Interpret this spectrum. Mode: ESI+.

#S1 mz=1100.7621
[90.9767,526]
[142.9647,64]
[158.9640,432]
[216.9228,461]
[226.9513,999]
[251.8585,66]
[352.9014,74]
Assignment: No annotation. tR 549 s.

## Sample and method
Organism or sample type: Homo sapiens
Acquired on: Q Exactive
This injection: method: C18 RP UHPLC positive, Q Exactive; material: stool; treatment: stored in buffer
Data set: Neurogerm Core buffer-stored samples.
Tags: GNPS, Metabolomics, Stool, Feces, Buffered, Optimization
